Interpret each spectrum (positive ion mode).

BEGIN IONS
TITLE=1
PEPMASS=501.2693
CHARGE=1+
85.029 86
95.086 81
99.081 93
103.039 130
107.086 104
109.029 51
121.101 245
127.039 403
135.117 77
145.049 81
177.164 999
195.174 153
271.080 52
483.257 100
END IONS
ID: Composition C25H41O10+; not identified further. Estimated probability 0.99. Observed at 5.0 min.
Assigned peaks: m/z 85.029 C4H5O2+ | m/z 95.086 C7H11+ | m/z 99.081 C6H11O+ | m/z 103.039 C4H7O3+ | m/z 107.086 C8H11+ | m/z 109.029 C6H5O2+ | m/z 121.101 C9H13+ | m/z 127.039 C6H7O3+ | m/z 135.117 C10H15+ | m/z 145.049 C6H9O4+ | m/z 177.164 C13H21+ | m/z 195.174 C13H23O+ | m/z 271.080 C12H15O7+ | m/z 483.257 C25H39O9+

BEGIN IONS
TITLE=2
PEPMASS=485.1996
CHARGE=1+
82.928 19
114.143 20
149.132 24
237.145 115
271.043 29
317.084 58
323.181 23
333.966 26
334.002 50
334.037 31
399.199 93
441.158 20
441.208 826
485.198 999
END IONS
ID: Ion C21H34NaO11+, likely [M+Na]+ of C21H34O11; structure open. Estimated probability 0.96. Observed at 5.7 min.
Assigned peaks: m/z 237.145 C12H22NaO3+ | m/z 317.084 C11H18NaO9+ | m/z 399.199 C18H32NaO8+ | m/z 441.208 C20H34NaO9+ | m/z 485.198 precursor

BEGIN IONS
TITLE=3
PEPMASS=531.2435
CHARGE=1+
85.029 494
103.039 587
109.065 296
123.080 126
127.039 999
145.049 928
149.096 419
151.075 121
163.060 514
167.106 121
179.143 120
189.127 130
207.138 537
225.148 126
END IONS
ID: Ion C25H39O12+, likely [M+H]+ of C25H38O12; structure open. Estimated probability 0.94. Observed at 4.8 min.
Assigned peaks: m/z 85.029 C4H5O2+ | m/z 103.039 C4H7O3+ | m/z 109.065 C7H9O+ | m/z 123.080 C8H11O+ | m/z 127.039 C6H7O3+ | m/z 145.049 C6H9O4+ | m/z 149.096 C10H13O+ | m/z 151.075 C9H11O2+ | m/z 163.060 C6H11O5+ | m/z 167.106 C10H15O2+ | m/z 179.143 C12H19O+ | m/z 189.127 C13H17O+ | m/z 207.138 C13H19O2+ | m/z 225.148 C13H21O3+

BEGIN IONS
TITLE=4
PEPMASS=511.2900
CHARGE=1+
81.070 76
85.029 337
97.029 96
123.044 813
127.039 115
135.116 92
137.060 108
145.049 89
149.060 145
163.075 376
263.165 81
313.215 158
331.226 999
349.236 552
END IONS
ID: Composition C27H43O9+; not identified further. Estimated probability 0.93. Observed at 5.3 min.
Assigned peaks: m/z 81.070 C6H9+ | m/z 85.029 C4H5O2+ | m/z 97.029 C5H5O2+ | m/z 123.044 C7H7O2+ | m/z 127.039 C6H7O3+ | m/z 135.116 C10H15+ | m/z 137.060 C8H9O2+ | m/z 145.049 C6H9O4+ | m/z 149.060 C9H9O2+ | m/z 163.075 C10H11O2+ | m/z 263.165 C16H23O3+ | m/z 313.215 C21H29O2+ | m/z 331.226 C21H31O3+ | m/z 349.236 C21H33O4+

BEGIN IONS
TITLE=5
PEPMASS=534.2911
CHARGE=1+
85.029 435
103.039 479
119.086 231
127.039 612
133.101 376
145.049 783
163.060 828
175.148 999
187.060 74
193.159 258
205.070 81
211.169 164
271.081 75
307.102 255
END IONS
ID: Ion C25H44NO11+, likely [M+NH4]+ of C25H40O11; structure open. Estimated probability 1.00. Observed at 5.2 min.
Assigned peaks: m/z 85.029 C4H5O2+ | m/z 103.039 C4H7O3+ | m/z 119.086 C9H11+ | m/z 127.039 C6H7O3+ | m/z 133.101 C10H13+ | m/z 145.049 C6H9O4+ | m/z 163.060 C6H11O5+ | m/z 175.148 C13H19+ | m/z 187.060 C8H11O5+ | m/z 193.159 C13H21O+ | m/z 205.070 C8H13O6+ | m/z 211.169 C13H23O2+ | m/z 271.081 C12H15O7+ | m/z 307.102 C12H19O9+

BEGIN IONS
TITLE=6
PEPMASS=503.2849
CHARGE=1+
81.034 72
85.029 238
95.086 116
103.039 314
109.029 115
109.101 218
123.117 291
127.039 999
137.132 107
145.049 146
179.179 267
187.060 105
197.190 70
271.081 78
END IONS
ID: Composition C25H43O10+; not identified further. Likely class: Saccharolipids. Estimated probability 0.97. Observed at 5.0 min.
Assigned peaks: m/z 81.034 C5H5O+ | m/z 85.029 C4H5O2+ | m/z 95.086 C7H11+ | m/z 103.039 C4H7O3+ | m/z 109.029 C6H5O2+ | m/z 109.101 C8H13+ | m/z 123.117 C9H15+ | m/z 127.039 C6H7O3+ | m/z 137.132 C10H17+ | m/z 145.049 C6H9O4+ | m/z 179.179 C13H23+ | m/z 187.060 C8H11O5+ | m/z 197.190 C13H25O+ | m/z 271.081 C12H15O7+

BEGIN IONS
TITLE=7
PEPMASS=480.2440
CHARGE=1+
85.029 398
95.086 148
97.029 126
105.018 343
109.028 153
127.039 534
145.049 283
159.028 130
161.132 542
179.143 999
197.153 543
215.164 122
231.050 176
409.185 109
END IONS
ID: Ion C21H38NO11+, likely [M+NH4]+ of C21H34O11; structure open. Estimated probability 0.99. Observed at 5.7 min.
Assigned peaks: m/z 85.029 C4H5O2+ | m/z 95.086 C7H11+ | m/z 97.029 C5H5O2+ | m/z 105.018 C3H5O4+ | m/z 109.028 C6H5O2+ | m/z 127.039 C6H7O3+ | m/z 145.049 C6H9O4+ | m/z 159.028 C6H7O5+ | m/z 161.132 C12H17+ | m/z 179.143 C12H19O+ | m/z 197.153 C12H21O2+ | m/z 215.164 C12H23O3+ | m/z 231.050 C9H11O7+ | m/z 409.185 C21H29O8+

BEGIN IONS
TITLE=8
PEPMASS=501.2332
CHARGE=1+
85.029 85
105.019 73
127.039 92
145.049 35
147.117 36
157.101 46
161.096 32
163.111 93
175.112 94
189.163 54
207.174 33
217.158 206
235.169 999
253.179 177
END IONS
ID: Composition C24H37O11+; not identified further. Likely class: Prenol lipids. Estimated probability 0.98. Observed at 5.4 min.
Assigned peaks: m/z 85.029 C4H5O2+ | m/z 105.019 C3H5O4+ | m/z 127.039 C6H7O3+ | m/z 157.101 C12H13+ | m/z 163.111 C11H15O+ | m/z 175.112 C12H15O+ | m/z 189.163 C14H21+ | m/z 217.158 C15H21O+ | m/z 235.169 C15H23O2+ | m/z 253.179 C15H25O3+

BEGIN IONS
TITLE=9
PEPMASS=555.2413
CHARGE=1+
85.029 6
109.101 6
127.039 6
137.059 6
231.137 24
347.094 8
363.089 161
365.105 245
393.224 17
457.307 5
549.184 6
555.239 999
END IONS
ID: Ion C25H40NaO12+, likely [M+Na]+ of C25H40O12; structure open. Estimated probability 0.98. Observed at 5.2 min.
Assigned peaks: m/z 231.137 C13H20NaO2+ | m/z 363.089 C12H20NaO11+ | m/z 365.105 C12H22NaO11+ | m/z 393.224 C20H34NaO6+ | m/z 555.239 precursor

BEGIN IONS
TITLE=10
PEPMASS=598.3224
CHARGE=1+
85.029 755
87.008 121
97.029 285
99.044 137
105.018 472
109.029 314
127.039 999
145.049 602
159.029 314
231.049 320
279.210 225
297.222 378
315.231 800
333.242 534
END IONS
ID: Ion C30H48NO11+, likely [M+NH4]+ of C30H44O11; structure open. Estimated probability 0.98. Observed at 5.9 min.
Assigned peaks: m/z 85.029 C4H5O2+ | m/z 87.008 C3H3O3+ | m/z 97.029 C5H5O2+ | m/z 99.044 C5H7O2+ | m/z 105.018 C3H5O4+ | m/z 109.029 C6H5O2+ | m/z 127.039 C6H7O3+ | m/z 145.049 C6H9O4+ | m/z 159.029 C6H7O5+ | m/z 231.049 C9H11O7+ | m/z 279.210 C21H27+ | m/z 297.222 C21H29O+ | m/z 315.231 C21H31O2+ | m/z 333.242 C21H33O3+

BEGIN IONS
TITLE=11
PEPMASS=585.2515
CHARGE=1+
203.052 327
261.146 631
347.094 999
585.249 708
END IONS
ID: Composition C26H42NaO13+; not identified further. Estimated probability 0.98. Observed at 5.6 min.
Assigned peaks: m/z 203.052 C6H12NaO6+ | m/z 261.146 C14H22NaO3+ | m/z 347.094 C12H20NaO10+ | m/z 585.249 precursor

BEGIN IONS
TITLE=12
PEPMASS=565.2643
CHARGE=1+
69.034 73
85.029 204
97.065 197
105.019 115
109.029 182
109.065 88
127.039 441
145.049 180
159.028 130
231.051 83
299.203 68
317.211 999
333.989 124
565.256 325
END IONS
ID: Ion C29H41O11+, likely [M+H]+ of C29H40O11; structure open. Likely class: Steroids and steroid derivatives. Estimated probability 0.97. Observed at 6.1 min.
Ranked candidates for C29H40O11 [M+H]+: CC12CCC(=O)C=C1CCC1C2CCC2(C)C(C(=O)OC3OC(COC(=O)CC(=O)O)C(O)C(O)C3O)CCC12 (in silico): 0.20 | none of these: 0.80
Assigned peaks: m/z 69.034 C4H5O+ | m/z 85.029 C4H5O2+ | m/z 97.065 C6H9O+ | m/z 105.019 C3H5O4+ | m/z 109.029 C6H5O2+ | m/z 109.065 C7H9O+ | m/z 127.039 C6H7O3+ | m/z 145.049 C6H9O4+ | m/z 159.028 C6H7O5+ | m/z 231.051 C9H11O7+ | m/z 317.211 C20H29O3+

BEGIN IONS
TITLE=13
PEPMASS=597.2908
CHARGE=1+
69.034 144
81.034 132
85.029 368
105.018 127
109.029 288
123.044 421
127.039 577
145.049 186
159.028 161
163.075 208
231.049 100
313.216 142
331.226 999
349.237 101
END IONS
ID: Ion C30H45O12+, likely [M+H]+ of C30H44O12; structure open. Estimated probability 0.95. Observed at 5.5 min.
Assigned peaks: m/z 69.034 C4H5O+ | m/z 81.034 C5H5O+ | m/z 85.029 C4H5O2+ | m/z 105.018 C3H5O4+ | m/z 109.029 C6H5O2+ | m/z 123.044 C7H7O2+ | m/z 127.039 C6H7O3+ | m/z 145.049 C6H9O4+ | m/z 159.028 C6H7O5+ | m/z 163.075 C10H11O2+ | m/z 231.049 C9H11O7+ | m/z 313.216 C21H29O2+ | m/z 331.226 C21H31O3+ | m/z 349.237 C21H33O4+

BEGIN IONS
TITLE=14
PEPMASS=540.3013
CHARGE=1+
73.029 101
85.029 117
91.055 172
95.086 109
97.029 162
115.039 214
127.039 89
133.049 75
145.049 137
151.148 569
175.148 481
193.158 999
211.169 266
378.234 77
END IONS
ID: Ion C24H46NO12+, likely [M+NH4]+ of C24H42O12; structure open. Estimated probability 0.97. Observed at 5.2 min.
Assigned peaks: m/z 73.029 C3H5O2+ | m/z 85.029 C4H5O2+ | m/z 91.055 C7H7+ | m/z 95.086 C7H11+ | m/z 97.029 C5H5O2+ | m/z 115.039 C5H7O3+ | m/z 127.039 C6H7O3+ | m/z 133.049 C5H9O4+ | m/z 145.049 C6H9O4+ | m/z 151.148 C11H19+ | m/z 175.148 C13H19+ | m/z 193.158 C13H21O+ | m/z 211.169 C13H23O2+

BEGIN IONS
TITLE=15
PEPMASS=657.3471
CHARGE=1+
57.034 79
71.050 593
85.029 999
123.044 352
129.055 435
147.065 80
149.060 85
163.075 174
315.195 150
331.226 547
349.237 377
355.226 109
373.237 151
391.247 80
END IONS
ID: Ion C33H53O13+, likely [M+H]+ of C33H52O13; structure open. Estimated probability 0.97. Observed at 5.1 min.
Assigned peaks: m/z 57.034 C3H5O+ | m/z 71.050 C4H7O+ | m/z 85.029 C4H5O2+ | m/z 123.044 C7H7O2+ | m/z 129.055 C6H9O3+ | m/z 147.065 C6H11O4+ | m/z 149.060 C9H9O2+ | m/z 163.075 C10H11O2+ | m/z 315.195 C20H27O3+ | m/z 331.226 C21H31O3+ | m/z 349.237 C21H33O4+ | m/z 355.226 C23H31O3+ | m/z 373.237 C23H33O4+ | m/z 391.247 C23H35O5+

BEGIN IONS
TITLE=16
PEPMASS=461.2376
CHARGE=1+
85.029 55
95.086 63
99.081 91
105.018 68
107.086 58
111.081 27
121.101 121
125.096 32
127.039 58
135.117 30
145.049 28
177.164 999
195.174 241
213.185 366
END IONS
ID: Composition C22H37O10+; not identified further. Estimated probability 1.00. Observed at 5.0 min.
Assigned peaks: m/z 85.029 C4H5O2+ | m/z 95.086 C7H11+ | m/z 99.081 C6H11O+ | m/z 105.018 C3H5O4+ | m/z 107.086 C8H11+ | m/z 121.101 C9H13+ | m/z 127.039 C6H7O3+ | m/z 177.164 C13H21+ | m/z 195.174 C13H23O+ | m/z 213.185 C13H25O2+

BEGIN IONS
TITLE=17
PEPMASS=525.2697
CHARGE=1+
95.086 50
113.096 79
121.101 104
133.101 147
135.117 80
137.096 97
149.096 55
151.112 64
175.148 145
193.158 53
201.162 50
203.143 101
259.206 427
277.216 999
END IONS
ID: Composition C27H41O10+; not identified further. This ion alone may not settle the call. Estimated probability 0.95. Observed at 6.4 min.
Assigned peaks: m/z 95.086 C7H11+ | m/z 113.096 C7H13O+ | m/z 121.101 C9H13+ | m/z 133.101 C10H13+ | m/z 135.117 C10H15+ | m/z 137.096 C9H13O+ | m/z 149.096 C10H13O+ | m/z 151.112 C10H15O+ | m/z 175.148 C13H19+ | m/z 203.143 C14H19O+ | m/z 259.206 C18H27O+ | m/z 277.216 C18H29O2+

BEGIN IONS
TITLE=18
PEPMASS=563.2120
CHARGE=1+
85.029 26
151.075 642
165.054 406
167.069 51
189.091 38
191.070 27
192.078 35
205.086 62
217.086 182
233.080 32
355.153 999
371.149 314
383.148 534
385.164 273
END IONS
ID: Tentative composition C28H35O12+. Estimated probability 0.89. Observed at 4.8 min.
Assigned peaks: m/z 151.075 C9H11O2+ | m/z 165.054 C9H9O3+ | m/z 205.086 C12H13O3+ | m/z 217.086 C13H13O3+ | m/z 355.153 C21H23O5+ | m/z 371.149 C21H23O6+ | m/z 383.148 C22H23O6+ | m/z 385.164 C22H25O6+

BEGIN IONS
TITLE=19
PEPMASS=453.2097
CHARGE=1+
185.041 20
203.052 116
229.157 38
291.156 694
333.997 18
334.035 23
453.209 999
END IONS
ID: Ion C21H34NaO9+, likely [M+Na]+ of C21H34O9; structure open. Estimated probability 0.97. Observed at 5.9 min.
Ranked candidates for C21H34O9 [M+Na]+: CC1CC2OC(=O)C(C)C2CC2(C)C(OC3OC(CO)C(O)C(O)C3O)OCCC12: 0.32 | none of these: 0.68
Assigned peaks: m/z 203.052 C6H12NaO6+ | m/z 229.157 C14H22NaO+ | m/z 291.156 C15H24NaO4+ | m/z 453.209 precursor

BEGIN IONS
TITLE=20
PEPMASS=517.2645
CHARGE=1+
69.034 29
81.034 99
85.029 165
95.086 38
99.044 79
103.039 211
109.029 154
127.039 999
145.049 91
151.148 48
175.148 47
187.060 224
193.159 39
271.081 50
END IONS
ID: Composition C25H41O11+; not identified further. Estimated probability 0.99. Observed at 5.8 min.
Assigned peaks: m/z 81.034 C5H5O+ | m/z 85.029 C4H5O2+ | m/z 99.044 C5H7O2+ | m/z 103.039 C4H7O3+ | m/z 109.029 C6H5O2+ | m/z 127.039 C6H7O3+ | m/z 145.049 C6H9O4+ | m/z 151.148 C11H19+ | m/z 175.148 C13H19+ | m/z 187.060 C8H11O5+ | m/z 271.081 C12H15O7+

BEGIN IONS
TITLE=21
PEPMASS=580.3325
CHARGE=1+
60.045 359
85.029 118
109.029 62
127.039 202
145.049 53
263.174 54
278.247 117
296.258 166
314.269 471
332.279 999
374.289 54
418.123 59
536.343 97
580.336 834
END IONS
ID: Ion C27H50NO12+, likely [M+H]+ of C27H49NO12; structure open. Likely class: Fatty Acyls. Estimated probability 0.94. Observed at 5.0 min.
Assigned peaks: m/z 60.045 C2H6NO+ | m/z 85.029 C4H5O2+ | m/z 109.029 C6H5O2+ | m/z 127.039 C6H7O3+ | m/z 145.049 C6H9O4+ | m/z 278.247 C18H32NO+ | m/z 296.258 C18H34NO2+ | m/z 314.269 C18H36NO3+ | m/z 332.279 C18H38NO4+ | m/z 374.289 C20H40NO5+ | m/z 536.343 C26H50NO10+ | m/z 580.336 precursor

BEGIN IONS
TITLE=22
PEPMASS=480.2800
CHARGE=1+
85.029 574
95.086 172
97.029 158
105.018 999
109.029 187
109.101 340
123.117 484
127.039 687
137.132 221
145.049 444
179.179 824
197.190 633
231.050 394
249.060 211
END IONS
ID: Ion C22H42NO10+, likely [M+NH4]+ of C22H38O10; structure open. Estimated probability 0.99. Observed at 5.0 min.
Assigned peaks: m/z 85.029 C4H5O2+ | m/z 95.086 C7H11+ | m/z 97.029 C5H5O2+ | m/z 105.018 C3H5O4+ | m/z 109.029 C6H5O2+ | m/z 109.101 C8H13+ | m/z 123.117 C9H15+ | m/z 127.039 C6H7O3+ | m/z 137.132 C10H17+ | m/z 145.049 C6H9O4+ | m/z 179.179 C13H23+ | m/z 197.190 C13H25O+ | m/z 231.050 C9H11O7+ | m/z 249.060 C9H13O8+

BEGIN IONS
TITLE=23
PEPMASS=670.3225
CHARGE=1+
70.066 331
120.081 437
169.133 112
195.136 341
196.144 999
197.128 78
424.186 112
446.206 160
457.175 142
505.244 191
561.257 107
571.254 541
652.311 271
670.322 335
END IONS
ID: Ion C37H44N5O7+, likely [M+H]+ of C37H43N5O7; structure open. Likely class: Carboxylic acids and derivatives. Estimated probability 0.92. Observed at 5.1 min.
Assigned peaks: m/z 70.066 C4H8N+ | m/z 120.081 C8H10N+ | m/z 169.133 C9H17N2O+ | m/z 195.136 C10H17N3O+• | m/z 196.144 C10H18N3O+ | m/z 197.128 C10H17N2O2+ | m/z 424.186 C23H26N3O5+ | m/z 446.206 C26H28N3O4+ | m/z 457.175 C27H25N2O5+ | m/z 505.244 C28H33N4O5+ | m/z 561.257 C32H37N2O7+ | m/z 571.254 C32H35N4O6+ | m/z 652.311 C37H42N5O6+ | m/z 670.322 precursor

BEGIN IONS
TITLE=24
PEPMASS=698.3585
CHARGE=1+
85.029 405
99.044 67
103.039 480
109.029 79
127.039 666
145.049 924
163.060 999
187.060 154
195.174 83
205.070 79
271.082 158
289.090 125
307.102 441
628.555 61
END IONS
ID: Ion C31H56NO16+, likely [M+NH4]+ of C31H52O16; structure open. Estimated probability 0.94. Observed at 5.1 min.
Assigned peaks: m/z 85.029 C4H5O2+ | m/z 99.044 C5H7O2+ | m/z 103.039 C4H7O3+ | m/z 109.029 C6H5O2+ | m/z 127.039 C6H7O3+ | m/z 145.049 C6H9O4+ | m/z 163.060 C6H11O5+ | m/z 187.060 C8H11O5+ | m/z 195.174 C13H23O+ | m/z 205.070 C8H13O6+ | m/z 271.082 C12H15O7+ | m/z 289.090 C12H17O8+ | m/z 307.102 C12H19O9+

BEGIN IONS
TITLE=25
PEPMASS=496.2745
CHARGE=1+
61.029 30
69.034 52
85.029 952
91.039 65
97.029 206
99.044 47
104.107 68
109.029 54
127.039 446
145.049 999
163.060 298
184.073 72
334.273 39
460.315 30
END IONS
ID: Ion C22H42NO11+, likely [M+NH4]+ of C22H38O11; structure open. Estimated probability 0.97. Observed at 5.5 min.
Assigned peaks: m/z 69.034 C4H5O+ | m/z 85.029 C4H5O2+ | m/z 91.039 C3H7O3+ | m/z 97.029 C5H5O2+ | m/z 99.044 C5H7O2+ | m/z 109.029 C6H5O2+ | m/z 127.039 C6H7O3+ | m/z 145.049 C6H9O4+ | m/z 163.060 C6H11O5+

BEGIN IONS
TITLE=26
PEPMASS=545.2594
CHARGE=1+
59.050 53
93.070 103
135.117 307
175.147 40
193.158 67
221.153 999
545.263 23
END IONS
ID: Tentative composition C26H41O12+. Estimated probability 0.68. Observed at 6.1 min.
Ranked candidates for C26H40O12 [M+H]+: Cc1c(C)c2c(c(C)c1OC1OC(COC3OC(CO)C(O)C(O)C3O)C(O)C(O)C1O)CCC(C)(C)O2: 0.20 | Cc1c(C)c2c(c(C)c1OC1OC(CO)C(OC3OC(CO)C(O)C(O)C3O)C(O)C1O)CCC(C)(C)O2: 0.05 | none of these: 0.75
Assigned peaks: m/z 59.050 C3H7O+ | m/z 93.070 C7H9+ | m/z 135.117 C10H15+ | m/z 175.147 C13H19+ | m/z 193.158 C13H21O+ | m/z 221.153 C14H21O2+ | m/z 545.263 precursor

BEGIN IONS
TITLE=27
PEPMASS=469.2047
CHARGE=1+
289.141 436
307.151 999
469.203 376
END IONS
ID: Composition C21H34NaO10+; not identified further. Estimated probability 0.92. Observed at 5.4 min.
Ranked candidates for C21H34O10 [M+Na]+: CC(=CCC(COC1OC(CO)C(O)C(O)C1O)C(C)C(=O)O)CC1CC(C)C(=O)O1: 0.28 | none of these: 0.72
Assigned peaks: m/z 289.141 C15H22NaO4+ | m/z 307.151 C15H24NaO5+ | m/z 469.203 precursor

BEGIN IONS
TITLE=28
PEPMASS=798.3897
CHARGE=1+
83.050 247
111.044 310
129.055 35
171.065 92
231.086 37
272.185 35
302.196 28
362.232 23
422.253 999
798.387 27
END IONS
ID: Composition C39H60NO16+; not identified further. Estimated probability 0.96. Observed at 5.1 min.
Assigned peaks: m/z 83.050 C5H7O+ | m/z 111.044 C6H7O2+ | m/z 171.065 C8H11O4+ | m/z 422.253 C23H36NO6+ | m/z 798.387 precursor

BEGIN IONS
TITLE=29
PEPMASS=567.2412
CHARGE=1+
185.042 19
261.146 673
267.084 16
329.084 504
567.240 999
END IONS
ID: Ion C26H40NaO12+, likely [M+Na]+ of C26H40O12; structure open. Likely class: Saccharolipids. Estimated probability 1.00. Observed at 6.1 min.
Assigned peaks: m/z 261.146 C14H22NaO3+ | m/z 329.084 C12H18NaO9+ | m/z 567.240 precursor

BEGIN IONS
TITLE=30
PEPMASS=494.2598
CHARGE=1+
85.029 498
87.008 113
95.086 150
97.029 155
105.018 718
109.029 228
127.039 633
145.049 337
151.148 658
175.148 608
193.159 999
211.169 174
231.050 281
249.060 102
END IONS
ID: Ion C22H40NO11+, likely [M+NH4]+ of C22H36O11; structure open. Likely class: Fatty Acyls. Estimated probability 0.96. Observed at 5.8 min.
Assigned peaks: m/z 85.029 C4H5O2+ | m/z 87.008 C3H3O3+ | m/z 95.086 C7H11+ | m/z 97.029 C5H5O2+ | m/z 105.018 C3H5O4+ | m/z 109.029 C6H5O2+ | m/z 127.039 C6H7O3+ | m/z 145.049 C6H9O4+ | m/z 151.148 C11H19+ | m/z 175.148 C13H19+ | m/z 193.159 C13H21O+ | m/z 211.169 C13H23O2+ | m/z 231.050 C9H11O7+ | m/z 249.060 C9H13O8+

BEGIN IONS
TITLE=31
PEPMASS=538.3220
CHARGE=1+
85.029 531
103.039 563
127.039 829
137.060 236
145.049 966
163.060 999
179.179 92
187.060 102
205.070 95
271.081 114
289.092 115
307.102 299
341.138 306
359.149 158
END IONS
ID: Ion C25H48NO11+, likely [M+NH4]+ of C25H44O11; structure open. Estimated probability 0.99. Observed at 5.0 min.
Assigned peaks: m/z 85.029 C4H5O2+ | m/z 103.039 C4H7O3+ | m/z 127.039 C6H7O3+ | m/z 137.060 C8H9O2+ | m/z 145.049 C6H9O4+ | m/z 163.060 C6H11O5+ | m/z 179.179 C13H23+ | m/z 187.060 C8H11O5+ | m/z 205.070 C8H13O6+ | m/z 271.081 C12H15O7+ | m/z 289.092 C12H17O8+ | m/z 307.102 C12H19O9+

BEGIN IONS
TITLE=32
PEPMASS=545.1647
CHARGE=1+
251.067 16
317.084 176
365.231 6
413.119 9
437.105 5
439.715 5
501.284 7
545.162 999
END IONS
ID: Ion C25H30NaO12+, likely [M+Na]+ of C25H30O12; structure open. Likely class: Benzene and substituted derivatives. Estimated probability 0.99. Observed at 5.4 min.
Assigned peaks: m/z 251.067 C14H12NaO3+ | m/z 317.084 C11H18NaO9+ | m/z 413.119 C20H22NaO8+ | m/z 545.162 precursor

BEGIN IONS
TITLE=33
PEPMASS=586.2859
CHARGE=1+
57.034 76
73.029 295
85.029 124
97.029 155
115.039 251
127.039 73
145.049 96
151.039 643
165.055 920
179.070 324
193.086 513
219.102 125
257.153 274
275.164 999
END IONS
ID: Ion C28H44NO12+, likely [M+NH4]+ of C28H40O12; structure open. Estimated probability 1.00. Observed at 5.9 min.
Assigned peaks: m/z 57.034 C3H5O+ | m/z 73.029 C3H5O2+ | m/z 85.029 C4H5O2+ | m/z 97.029 C5H5O2+ | m/z 115.039 C5H7O3+ | m/z 127.039 C6H7O3+ | m/z 145.049 C6H9O4+ | m/z 151.039 C8H7O3+ | m/z 165.055 C9H9O3+ | m/z 179.070 C10H11O3+ | m/z 193.086 C11H13O3+ | m/z 219.102 C13H15O3+ | m/z 257.153 C17H21O2+ | m/z 275.164 C17H23O3+

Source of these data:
Source: Tilia americana
MS platform: Orbitrap Fusion
Setting: botanical garden, adult live plants
Material: leaf
Study: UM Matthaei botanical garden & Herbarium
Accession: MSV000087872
